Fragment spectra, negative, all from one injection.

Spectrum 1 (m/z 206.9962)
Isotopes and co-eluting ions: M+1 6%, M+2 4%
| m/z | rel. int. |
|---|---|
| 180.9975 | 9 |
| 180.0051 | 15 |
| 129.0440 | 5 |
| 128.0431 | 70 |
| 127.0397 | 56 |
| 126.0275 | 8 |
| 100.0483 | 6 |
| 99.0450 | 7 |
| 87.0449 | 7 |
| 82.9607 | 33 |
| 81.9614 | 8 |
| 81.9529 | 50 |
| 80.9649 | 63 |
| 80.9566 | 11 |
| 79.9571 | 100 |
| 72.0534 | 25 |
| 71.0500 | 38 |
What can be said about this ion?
Likely formula C6H8O6S ([M-H]-, ion C6H7O6S-). (p = 0.93). Observed at 3.4 min. CE 35.
Ranked candidates for C6H8O6S [M-H]-: furaneol sulfate, CC1=C(OS(=O)(=O)O)C(=O)C(C)O1 0.18 | 4.5-Dimethyl-3-hydroxy-2,5-dihydrofuran-2-one sulfate, CC1=C(OS(=O)(=O)O)C(=O)OC1C 0.04 | none of these 0.78
Peak formulas, by exact mass: 71.0500 C4H7O- | 80.9649 HO3S- | 87.0449 C4H7O2- | 99.0450 C5H7O2- | 127.0397 C6H7O3- (loss of SO3)

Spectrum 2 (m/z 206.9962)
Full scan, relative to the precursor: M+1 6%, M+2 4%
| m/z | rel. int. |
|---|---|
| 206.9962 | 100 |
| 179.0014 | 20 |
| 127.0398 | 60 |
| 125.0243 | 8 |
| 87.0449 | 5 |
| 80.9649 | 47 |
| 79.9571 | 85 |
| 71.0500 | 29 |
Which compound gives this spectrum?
Likely formula C6H8O6S ([M-H]-, ion C6H7O6S-). (p = 0.99). Observed at 3.4 min. CE 35.
Ranked candidates for C6H8O6S [M-H]-: furaneol sulfate, CC1=C(OS(=O)(=O)O)C(=O)C(C)O1 0.34 | 4.5-Dimethyl-3-hydroxy-2,5-dihydrofuran-2-one sulfate, CC1=C(OS(=O)(=O)O)C(=O)OC1C 0.05 | none of these 0.61
Peak formulas, by exact mass: 71.0500 C4H7O- | 80.9649 HO3S- | 87.0449 C4H7O2- | 125.0243 C6H5O3- (loss of H2O3S) | 127.0398 C6H7O3- (loss of SO3) | 179.0014 C5H7O5S- (loss of CO) | 206.9962 precursor

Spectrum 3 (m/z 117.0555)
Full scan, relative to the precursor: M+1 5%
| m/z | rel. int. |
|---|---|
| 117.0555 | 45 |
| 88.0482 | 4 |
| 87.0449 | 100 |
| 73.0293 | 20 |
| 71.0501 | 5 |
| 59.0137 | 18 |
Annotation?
The ion is C5H9O3-. (p = 1.00). Observed at 3.4 min. CE 35.
Peak formulas, by exact mass: 59.0137 C2H3O2- (loss of C3H6O) | 71.0501 C4H7O- (loss of CH2O2) | 73.0293 C3H5O2- (loss of C2H4O) | 87.0449 C4H7O2- (loss of CH2O) | 117.0555 precursor

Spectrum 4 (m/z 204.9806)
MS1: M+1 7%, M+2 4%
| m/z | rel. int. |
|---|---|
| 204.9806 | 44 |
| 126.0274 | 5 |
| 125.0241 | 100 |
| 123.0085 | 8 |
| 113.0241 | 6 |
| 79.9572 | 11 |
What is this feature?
Likely formula C6H6O6S ([M-H]-, ion C6H5O6S-). (p = 1.00). Observed at 3.4 min. CE 35.
Ranked candidates for C6H6O6S [M-H]-: Pyrogallol-2-O-sulfate, O=S(=O)(O)Oc1c(O)cccc1O 0.06 | 4-hydroxycatechol sulfate, O=S(=O)(O)Oc1cc(O)ccc1O 0.06 | Pyrogallol-1-O-sulphate, O=S(=O)(O)Oc1cccc(O)c1O 0.04 | (3,4-dihydroxyphenyl) hydrogen sulfate, O=S(=O)(O)Oc1ccc(O)c(O)c1 (in silico) 0.04 | none of these 0.80
Peak formulas, by exact mass: 113.0241 C5H5O3- (loss of CO3S) | 125.0241 C6H5O3- (loss of SO3) | 204.9806 precursor

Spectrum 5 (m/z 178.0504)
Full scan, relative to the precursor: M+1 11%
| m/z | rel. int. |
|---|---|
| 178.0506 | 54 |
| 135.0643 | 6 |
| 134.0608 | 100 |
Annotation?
The ion is C9H8NO3-. (p = 1.00). Observed at 3.4 min. CE 35.
Peak formulas, by exact mass: 134.0608 C8H8NO- (loss of CO2) | 178.0506 precursor

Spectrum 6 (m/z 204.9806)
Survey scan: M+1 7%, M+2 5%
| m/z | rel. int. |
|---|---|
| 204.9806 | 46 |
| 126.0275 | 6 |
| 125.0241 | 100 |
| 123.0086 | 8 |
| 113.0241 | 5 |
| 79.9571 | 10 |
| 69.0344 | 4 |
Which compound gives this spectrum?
Likely formula C6H6O6S ([M-H]-, ion C6H5O6S-). Class: Organic sulfuric acids and derivatives. (p = 1.00). Observed at 3.4 min. CE 35.
Ranked candidates for C6H6O6S [M-H]-: Pyrogallol-2-O-sulfate, O=S(=O)(O)Oc1c(O)cccc1O 0.06 | 4-hydroxycatechol sulfate, O=S(=O)(O)Oc1cc(O)ccc1O 0.06 | Pyrogallol-1-O-sulphate, O=S(=O)(O)Oc1cccc(O)c1O 0.04 | (3,4-dihydroxyphenyl) hydrogen sulfate, O=S(=O)(O)Oc1ccc(O)c(O)c1 (in silico) 0.04 | none of these 0.80
Peak formulas, by exact mass: 69.0344 C4H5O- | 113.0241 C5H5O3- (loss of CO3S) | 125.0241 C6H5O3- (loss of SO3) | 204.9806 precursor

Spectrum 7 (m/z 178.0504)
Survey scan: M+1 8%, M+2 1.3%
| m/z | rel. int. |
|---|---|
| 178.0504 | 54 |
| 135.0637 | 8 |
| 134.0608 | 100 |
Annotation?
The ion is C9H8NO3-. (p = 1.00). Observed at 3.4 min. CE 35.
Peak formulas, by exact mass: 134.0608 C8H8NO- (loss of CO2) | 178.0504 precursor

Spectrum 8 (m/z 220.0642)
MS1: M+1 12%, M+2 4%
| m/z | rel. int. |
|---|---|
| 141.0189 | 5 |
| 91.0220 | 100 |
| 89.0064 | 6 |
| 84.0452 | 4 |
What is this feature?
Likely formula C8H15NO4S ([M-H]-, ion C8H14NO4S-). Class: Carboxylic acids and derivatives. (p = 1.00). Observed at 3.4 min. CE 35.
Ranked candidates for C8H15NO4S [M-H]-: N-Acetyl-S- (3-hydroxypropyl)-cysteine, CC(=O)NC(CSCCCO)C(=O)O 0.45 | N-Acetyl-S-(2-hydroxypropyl)-cysteine, CC(=O)NC(CSCC(C)O)C(=O)O 0.19 | none of these 0.36
Peak formulas, by exact mass: 84.0452 C4H6NO- | 89.0064 C3H5OS- | 91.0220 C3H7OS- | 141.0189 C6H5O4- (loss of C2H9NS)

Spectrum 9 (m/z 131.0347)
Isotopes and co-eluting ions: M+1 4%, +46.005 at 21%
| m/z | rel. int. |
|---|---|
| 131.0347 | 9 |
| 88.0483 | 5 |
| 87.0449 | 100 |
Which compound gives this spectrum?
Likely formula C5H8O4 ([M-H]-, ion C5H7O4-). (p = 0.95). Observed at 3.4 min. CE 35.
Ranked candidates for C5H8O4 [M-H]-: Glutaric acid, O=C(O)CCCC(=O)O 0.08 | 4-hydroxy-3-oxopentanoic acid, CC(O)C(=O)CC(=O)O (in silico) 0.06 | 2-hydroxy-2-methyl-3-oxobutanoic acid, CC(=O)C(C)(O)C(=O)O 0.06 | none of these 0.80
Peak formulas, by exact mass: 87.0449 C4H7O2- (loss of CO2) | 131.0347 precursor

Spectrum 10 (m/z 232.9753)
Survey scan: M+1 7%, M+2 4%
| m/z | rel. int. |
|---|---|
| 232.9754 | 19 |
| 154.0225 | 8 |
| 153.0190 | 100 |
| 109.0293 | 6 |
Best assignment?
Likely formula C7H6O7S ([M-H]-, ion C7H5O7S-). Class: Organic sulfuric acids and derivatives. (p = 0.99). Observed at 3.4 min. CE 35.
Ranked candidates for C7H6O7S [M-H]-: 3,5-Dihydroxybenzoic acid sulfate, O=C(O)c1cc(O)cc(OS(=O)(=O)O)c1 0.37 | 4-Hydroxy-3-(sulfooxy)benzoic acid, O=C(O)c1ccc(O)c(OS(=O)(=O)O)c1 0.05 | O=C(O)c1ccc(OS(=O)(=O)O)c(O)c1 0.04 | none of these 0.54
Peak formulas, by exact mass: 109.0293 C6H5O2- | 153.0190 C7H5O4- (loss of SO3) | 232.9754 precursor

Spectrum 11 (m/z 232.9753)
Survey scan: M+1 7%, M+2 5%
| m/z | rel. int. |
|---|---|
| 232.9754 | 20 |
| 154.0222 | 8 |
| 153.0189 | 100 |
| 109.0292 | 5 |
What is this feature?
Likely formula C7H6O7S ([M-H]-, ion C7H5O7S-). (p = 0.99). Observed at 3.4 min. CE 35.
Ranked candidates for C7H6O7S [M-H]-: 3,5-Dihydroxybenzoic acid sulfate, O=C(O)c1cc(O)cc(OS(=O)(=O)O)c1 0.37 | 4-Hydroxy-3-(sulfooxy)benzoic acid, O=C(O)c1ccc(O)c(OS(=O)(=O)O)c1 0.05 | O=C(O)c1ccc(OS(=O)(=O)O)c(O)c1 0.04 | none of these 0.54
Peak formulas, by exact mass: 109.0292 C6H5O2- | 153.0189 C7H5O4- (loss of SO3) | 232.9754 precursor

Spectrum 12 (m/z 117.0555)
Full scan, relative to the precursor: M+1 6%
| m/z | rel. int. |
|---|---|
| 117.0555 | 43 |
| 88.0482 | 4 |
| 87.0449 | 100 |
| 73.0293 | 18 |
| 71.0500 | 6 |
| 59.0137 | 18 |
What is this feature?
The ion is C5H9O3-. (p = 1.00). Observed at 3.4 min. CE 35.
Peak formulas, by exact mass: 59.0137 C2H3O2- (loss of C3H6O) | 71.0500 C4H7O- (loss of CH2O2) | 73.0293 C3H5O2- (loss of C2H4O) | 87.0449 C4H7O2- (loss of CH2O) | 117.0555 precursor

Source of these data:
Instrument: Thermo Orbitrap Exploris 480
Run type: pooled QC
This injection: material: Urine; chromatography: Reversed phase; ACQUITY UPLC HSS C18 (100 x 2.1mm,1.8um)
Project: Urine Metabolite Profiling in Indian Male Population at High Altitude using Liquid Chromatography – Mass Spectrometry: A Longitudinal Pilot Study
